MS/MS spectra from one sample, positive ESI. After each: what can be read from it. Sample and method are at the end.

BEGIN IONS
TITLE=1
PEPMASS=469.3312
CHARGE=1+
159.1171 503 C12H15+
145.1012 615 C11H13+
133.1013 728 C10H13+
121.1014 784 C9H13+
119.0857 885 C9H11+
107.0859 808 C8H11+
105.0703 643 C8H9+
95.0860 999 C7H11+
93.0704 809 C7H9+
81.0706 659 C6H9+
END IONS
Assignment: C30H45O4+; most likely C30H44O4 as [M+H]+. No structure assigned. Likely class: Prenol lipids. Estimated probability 0.83. CE 27.5.

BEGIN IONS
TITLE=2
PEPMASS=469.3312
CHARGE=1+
469.3316 553 precursor
145.1012 456 C11H13+
133.1013 502 C10H13+
121.1014 536 C9H13+
119.0858 648 C9H11+
107.0859 608 C8H11+
105.0703 612 C8H9+
95.0861 999 C7H11+
93.0704 594 C7H9+
81.0706 493 C6H9+
END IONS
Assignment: C30H45O4+; most likely C30H44O4 as [M+H]+. No structure assigned. Estimated probability 0.83. CE 27.5.

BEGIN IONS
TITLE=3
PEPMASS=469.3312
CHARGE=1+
159.1171 439 C12H15+
145.1013 555 C11H13+
133.1013 568 C10H13+
121.1013 505 C9H13+
119.0857 671 C9H11+
107.0860 691 C8H11+
105.0703 573 C8H9+
95.0861 999 C7H11+
93.0705 625 C7H9+
81.0706 671 C6H9+
END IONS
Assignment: C30H45O4+; most likely C30H44O4 as [M+H]+. No structure assigned. Estimated probability 0.83. CE 27.5.

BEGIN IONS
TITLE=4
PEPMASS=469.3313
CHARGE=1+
145.1012 431 C11H13+
133.1013 488 C10H13+
121.1014 434 C9H13+
119.0858 664 C9H11+
107.0859 608 C8H11+
105.0703 542 C8H9+
95.0861 999 C7H11+
93.0704 554 C7H9+
81.0706 528 C6H9+
67.0551 406 C5H7+
END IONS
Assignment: C30H45O4+; most likely C30H44O4 as [M+H]+. No structure assigned. Estimated probability 0.83. CE 27.5.

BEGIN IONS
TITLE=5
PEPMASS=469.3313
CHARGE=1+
451.3215 579 C30H43O3+ loss of H2O
409.3106 664 C28H41O2+ loss of C2H4O2
159.1169 515 C12H15+
145.1012 496 C11H13+
133.1012 536 C10H13+
119.0858 601 C9H11+
107.0859 570 C8H11+
105.0702 539 C8H9+
95.0860 999 C7H11+
93.0703 566 C7H9+
END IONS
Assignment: C30H45O4+; most likely C30H44O4 as [M+H]+. No structure assigned. Estimated probability 0.82. CE 27.5.

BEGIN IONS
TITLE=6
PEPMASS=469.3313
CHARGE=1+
469.3300 682 precursor
159.1169 443 C12H15+
121.1014 603 C9H13+
119.0857 562 C9H11+
109.1015 419 C8H13+
107.0859 679 C8H11+
105.0703 497 C8H9+
95.0860 999 C7H11+
93.0704 638 C7H9+
81.0706 522 C6H9+
END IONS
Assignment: C30H45O4+; most likely C30H44O4 as [M+H]+. No structure assigned. Estimated probability 0.82. CE 27.5.

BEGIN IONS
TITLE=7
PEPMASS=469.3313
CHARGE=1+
451.3223 469 C30H43O3+ loss of H2O
145.1011 523 C11H13+
133.1013 582 C10H13+
121.1015 761 C9H13+
119.0858 803 C9H11+
107.0859 726 C8H11+
105.0703 576 C8H9+
95.0861 999 C7H11+
93.0705 690 C7H9+
81.0706 559 C6H9+
END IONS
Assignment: C30H45O4+; most likely C30H44O4 as [M+H]+. No structure assigned. Likely class: Prenol lipids. Estimated probability 0.83. CE 27.5.

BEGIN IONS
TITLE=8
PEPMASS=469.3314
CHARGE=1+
159.1169 709 C12H15+
145.1012 687 C11H13+
133.1013 999 C10H13+
121.1014 779 C9H13+
119.0858 904 C9H11+
107.0859 900 C8H11+
105.0703 759 C8H9+
95.0861 813 C7H11+
93.0704 821 C7H9+
81.0706 670 C6H9+
END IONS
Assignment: C30H45O4+; most likely C30H44O4 as [M+H]+. No structure assigned. Likely class: Prenol lipids. Estimated probability 0.83. CE 27.5.

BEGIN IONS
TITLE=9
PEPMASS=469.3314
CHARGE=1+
469.3336 429 precursor
161.1325 365 C12H17+
133.1013 422 C10H13+
121.1015 430 C9H13+
119.0858 642 C9H11+
107.0859 524 C8H11+
105.0703 444 C8H9+
95.0861 999 C7H11+
93.0704 480 C7H9+
81.0706 518 C6H9+
END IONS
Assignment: C30H45O4+; most likely C30H44O4 as [M+H]+. No structure assigned. Estimated probability 0.82. CE 27.5.

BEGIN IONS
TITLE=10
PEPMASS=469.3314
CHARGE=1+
451.3212 460 C30H43O3+ loss of H2O
133.1013 537 C10H13+
121.1015 533 C9H13+
119.0859 766 C9H11+
109.1016 444 C8H13+
107.0860 792 C8H11+
105.0703 595 C8H9+
95.0861 999 C7H11+
93.0705 601 C7H9+
81.0706 536 C6H9+
END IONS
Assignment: C30H45O4+; most likely C30H44O4 as [M+H]+. No structure assigned. Estimated probability 0.83. CE 27.5.

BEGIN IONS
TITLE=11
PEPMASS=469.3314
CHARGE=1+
147.1169 406 C11H15+
145.1014 560 C11H13+
133.1014 589 C10H13+
121.1015 683 C9H13+
119.0859 760 C9H11+
107.0859 719 C8H11+
105.0703 644 C8H9+
95.0861 999 C7H11+
93.0705 704 C7H9+
81.0706 633 C6H9+
END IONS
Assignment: C30H45O4+; most likely C30H44O4 as [M+H]+. No structure assigned. Likely class: Prenol lipids. Estimated probability 0.83. CE 27.5.

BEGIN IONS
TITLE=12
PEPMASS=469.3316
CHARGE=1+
469.3312 999 precursor
171.1169 208 C13H15+
157.1013 237 C12H13+
145.1012 240 C11H13+
121.1015 249 C9H13+
119.0858 263 C9H11+
107.0860 261 C8H11+
105.0703 205 C8H9+
95.0861 430 C7H11+
93.0705 236 C7H9+
END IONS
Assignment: C30H45O4+; most likely C30H44O4 as [M+H]+. No structure assigned. Likely class: Prenol lipids. Estimated probability 0.76. CE 27.5.
Chance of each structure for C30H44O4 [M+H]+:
- CC1(C(=O)O)CCC2(C)CCC3(C)C(=C2C1)CC(=O)C1C2(C)CCC(=O)C(C)(C)C2CCC13C: 7%
- CC1(C)CCC23CCC4(C)C(CCC5C6(C)CC(=O)C(=O)C(C)(C)C6CCC54C)C2C1OC3=O: 3%
- not listed: 90%

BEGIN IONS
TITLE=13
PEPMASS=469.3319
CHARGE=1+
433.3107 569 C30H41O2+ loss of 2 H2O
159.1169 544 C12H15+
133.1012 672 C10H13+
121.1014 745 C9H13+
119.0859 818 C9H11+
107.0860 999 C8H11+
105.0703 642 C8H9+
95.0861 985 C7H11+
93.0705 738 C7H9+
81.0706 753 C6H9+
END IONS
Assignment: C30H45O4+; most likely C30H44O4 as [M+H]+. No structure assigned. Likely class: Prenol lipids. Estimated probability 0.83. CE 27.5.

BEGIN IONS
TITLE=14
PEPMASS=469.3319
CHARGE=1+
133.1014 69 C10H13+
121.1014 67 C9H13+
119.0859 97 C9H11+
107.0859 96 C8H11+
105.0703 87 C8H9+
95.0861 124 C7H11+
93.0704 70 C7H9+
83.0498 999 C5H7O+
81.0705 68 C6H9+
55.0551 601 C4H7+
END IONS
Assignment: The ion is C30H45O4+. Estimated probability 1.00. CE 27.5.

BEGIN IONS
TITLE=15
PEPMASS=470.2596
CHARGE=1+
164.0917 67 C6H14NO4+
147.0651 229 C6H11O4+
129.0548 438 C6H9O3+
111.0443 43 C6H7O2+
97.0654 41 C6H9O+
97.0289 45 C5H5O2+
85.0290 999 C4H5O2+
83.0498 90 C5H7O+
71.0499 783 C4H7O+
57.0344 121 C3H5O+
END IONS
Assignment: C20H40NO11+; most likely C20H36O11 as [M+NH4]+. No structure assigned. Estimated probability 0.99. CE 27.5.

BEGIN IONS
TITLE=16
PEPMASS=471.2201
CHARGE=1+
471.2196 999 precursor
335.0947 88 C11H20NaO10+
333.0783 38
165.0917 24 C10H13O2+
105.0703 13 C8H9+
95.0860 17 C7H11+
93.0705 14 C7H9+
91.0546 14 C7H7+
81.0707 35 C6H9+
67.0551 13 C5H7+
END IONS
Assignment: C21H36NaO10+; most likely C21H36O10 as [M+Na]+. No structure assigned. Estimated probability 0.97. CE 27.5.

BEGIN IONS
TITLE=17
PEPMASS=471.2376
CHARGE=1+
389.1931 13
106.0373 21
105.0339 646 C7H5O+
95.0497 65 C6H7O+
84.9118 19
84.0531 20
83.0498 999 C5H7O+
77.0393 14
55.0551 731 C4H7+
53.0395 80 C4H5+
END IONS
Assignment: The ion is C27H35O7+. Estimated probability 0.95. CE 27.5.

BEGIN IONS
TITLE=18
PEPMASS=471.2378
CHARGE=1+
471.2360 891 precursor
355.1904 999 C22H27O4+
191.1067 694 C12H15O2+
163.0755 630 C10H11O2+
137.0598 567 C8H9O2+
133.0650 519 C9H9O+
109.0652 410 C7H9O+
105.0703 755 C8H9+
91.0548 529 C7H7+
81.0706 447 C6H9+
END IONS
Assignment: The ion is C27H35O7+. Estimated probability 0.99. CE 27.5.

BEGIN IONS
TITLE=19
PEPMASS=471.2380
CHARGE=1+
84.0532 20
83.0498 999 C5H7O+
56.0586 12
55.0551 653 C4H7+
53.0395 24
END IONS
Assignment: The ion is C27H35O7+. Estimated probability 0.95. CE 27.5.

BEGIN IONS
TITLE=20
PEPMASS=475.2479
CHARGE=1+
475.2478 999 precursor
457.2371 485 C30H33O4+ loss of H2O
429.2442 133 C29H33O3+ loss of CH2O2
207.1168 166 C16H15+
195.0807 149 C14H11O+
192.0932 209 C15H12+•
155.0858 157 C12H11+
105.0705 157 C8H9+
93.0706 138 C7H9+
83.0498 168 C5H7O+
END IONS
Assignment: The ion is C30H35O5+. Estimated probability 0.99. CE 27.5.

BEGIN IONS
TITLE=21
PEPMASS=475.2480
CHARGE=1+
475.2481 999 precursor
457.2380 233 C30H33O4+ loss of H2O
439.2289 112 C30H31O3+ loss of 2 H2O
429.2428 431 C29H33O3+ loss of CH2O2
255.1390 90 C17H19O2+
223.1118 93 C16H15O+
161.0964 89 C11H13O+
155.0855 149 C12H11+
131.0857 91 C10H11+
69.0462 143
END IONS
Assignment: The ion is C30H35O5+. Estimated probability 0.97. CE 27.5.
Chance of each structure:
- C=C1C(=O)OC2C3=C(C4CC3(C)C3(C4)C(=O)OC4C5C(C)=CCC56OC6(C)CCC43)C(C)(O)CCC12 as [M+H-H2O]+: 16%
- C=C1C2CC2C2(C)C1CC1=C(C)C(=O)OC13C2C1C2(C)C(CC4=C(C)C(=O)OC413)C(CO)C1CC12 as [M+H]+ (in silico): 7%
- C=C1CCC2C(=C)C(=O)OC2C2=C1C1CC2(C)C2(C1)C(=O)OC1C3C(C)=CCC34OC4(C)CCC12 as [M+H]+: 6%
- not listed: 71%

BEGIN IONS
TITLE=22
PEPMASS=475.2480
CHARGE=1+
475.2477 999 precursor
457.2375 511 C30H33O4+ loss of H2O
439.2265 244 C30H31O3+ loss of 2 H2O
429.2425 457 C29H33O3+ loss of CH2O2
169.1013 208 C13H13+
145.1013 217 C11H13+
143.0857 193 C11H11+
137.0599 209 C8H9O2+
105.0704 188 C8H9+
91.0548 226 C7H7+
END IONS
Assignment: The ion is C30H35O5+. Estimated probability 1.00. CE 27.5.

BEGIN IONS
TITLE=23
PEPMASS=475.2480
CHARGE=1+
475.2482 999 precursor
457.2374 670 C30H33O4+ loss of H2O
429.2429 206 C29H33O3+ loss of CH2O2
207.1169 153 C16H15+
195.1170 167 C15H15+
192.0930 150 C15H12+•
169.1014 150 C13H13+
155.0857 183 C12H11+
105.0703 162 C8H9+
83.0498 200 C5H7O+
END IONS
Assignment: The ion is C30H35O5+. Estimated probability 0.99. CE 27.5.

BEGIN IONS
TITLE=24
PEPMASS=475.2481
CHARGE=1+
475.2511 999 precursor
457.2391 646 C30H33O4+ loss of H2O
439.2278 346 C30H31O3+ loss of 2 H2O
429.2441 444 C29H33O3+ loss of CH2O2
133.1011 314 C10H13+
119.0858 400 C9H11+
105.0704 395 C8H9+
95.0862 318 C7H11+
93.0705 410 C7H9+
91.0549 435 C7H7+
END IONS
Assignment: The ion is C30H35O5+. Estimated probability 1.00. CE 27.5.

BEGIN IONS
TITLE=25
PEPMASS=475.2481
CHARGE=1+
475.2485 999 precursor
457.2373 689 C30H33O4+ loss of H2O
439.2268 348 C30H31O3+ loss of 2 H2O
429.2424 573 C29H33O3+ loss of CH2O2
211.1118 322 C15H15O+
133.1013 309 C10H13+
119.0859 444 C9H11+
105.0704 309 C8H9+
95.0862 308 C7H11+
93.0705 305 C7H9+
END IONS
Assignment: The ion is C30H35O5+. Estimated probability 1.00. CE 27.5.

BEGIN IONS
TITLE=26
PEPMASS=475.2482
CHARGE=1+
475.2480 999 precursor
457.2372 509 C30H33O4+ loss of H2O
429.2431 316 C29H33O3+ loss of CH2O2
211.1115 207 C15H15O+
133.1012 201 C10H13+
119.0859 272 C9H11+
105.0703 219 C8H9+
95.0860 249 C7H11+
93.0704 225 C7H9+
83.0498 199 C5H7O+
END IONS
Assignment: The ion is C30H35O5+. Estimated probability 1.00. CE 27.5.

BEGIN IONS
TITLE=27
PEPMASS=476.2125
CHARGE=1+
279.1234 116 C15H19O5+
261.1122 999 C15H17O4+
217.1224 424 C14H17O2+
215.1072 139 C14H15O2+
199.1117 666 C14H15O+
171.1167 203 C13H15+
156.0936 201 C12H12+•
123.0807 576 C8H11O+
111.0445 152 C6H7O2+
95.0498 170 C6H7O+
END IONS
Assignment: C21H34NO11+; most likely C21H30O11 as [M+NH4]+. No structure assigned. Estimated probability 1.00. CE 27.5.

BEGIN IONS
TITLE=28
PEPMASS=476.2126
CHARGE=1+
165.0912 678 C10H13O2+
137.0598 373 C8H9O2+
133.0647 214 C9H9O+
133.0497 986 C5H9O4+
115.0393 999 C5H7O3+
97.0289 756 C5H5O2+
87.0447 650 C4H7O2+
85.0291 695 C4H5O2+
69.0343 858 C4H5O+
57.0344 290 C3H5O+
END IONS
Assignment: C21H34NO11+; most likely C21H30O11 as [M+NH4]+. No structure assigned. Estimated probability 0.97. CE 27.5.
Chance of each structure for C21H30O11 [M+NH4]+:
- 2-Methoxy-4-allylphenyl 6-O-apio-furanosyl-glucopyranoside, C=CCc1ccc(OC2OC(COC3OCC(O)(CO)C3O)C(O)C(O)C2O)c(OC)c1: 50%
- Gein, C=CCc1ccc(OC2OC(COC3OCC(O)C(O)C3O)C(O)C(O)C2O)c(OC)c1: 4%
- not listed: 46%

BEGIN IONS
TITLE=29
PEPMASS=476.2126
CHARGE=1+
165.0912 224 C10H13O2+
145.0494 33
133.0497 50 C5H9O4+
115.0392 40 C5H7O3+
107.0496 999 C7H7O+
97.0289 63 C5H5O2+
85.0291 103 C4H5O2+
73.0291 53 C3H5O2+
69.0343 52 C4H5O+
57.0344 35
END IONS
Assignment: C21H34NO11+; most likely C21H30O11 as [M+NH4]+. No structure assigned. Likely class: Organooxygen compounds. Estimated probability 0.99. CE 27.5.

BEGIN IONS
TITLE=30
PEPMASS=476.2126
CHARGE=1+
165.0912 763 C10H13O2+
145.0496 289 C6H9O4+
133.0497 601 C5H9O4+
115.0393 823 C5H7O3+
97.0290 893 C5H5O2+
87.0447 329 C4H7O2+
85.0291 949 C4H5O2+
73.0292 999 C3H5O2+
69.0343 724 C4H5O+
57.0344 490 C3H5O+
END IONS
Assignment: C21H34NO11+; most likely C21H30O11 as [M+NH4]+. No structure assigned. Estimated probability 0.99. CE 27.5.
Chance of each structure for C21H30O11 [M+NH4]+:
- Gein, C=CCc1ccc(OC2OC(COC3OCC(O)C(O)C3O)C(O)C(O)C2O)c(OC)c1: 44%
- not listed: 56%

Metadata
Source given for the study: Schisandra chinensis
Mass spectrometer: Q Exactive
Title: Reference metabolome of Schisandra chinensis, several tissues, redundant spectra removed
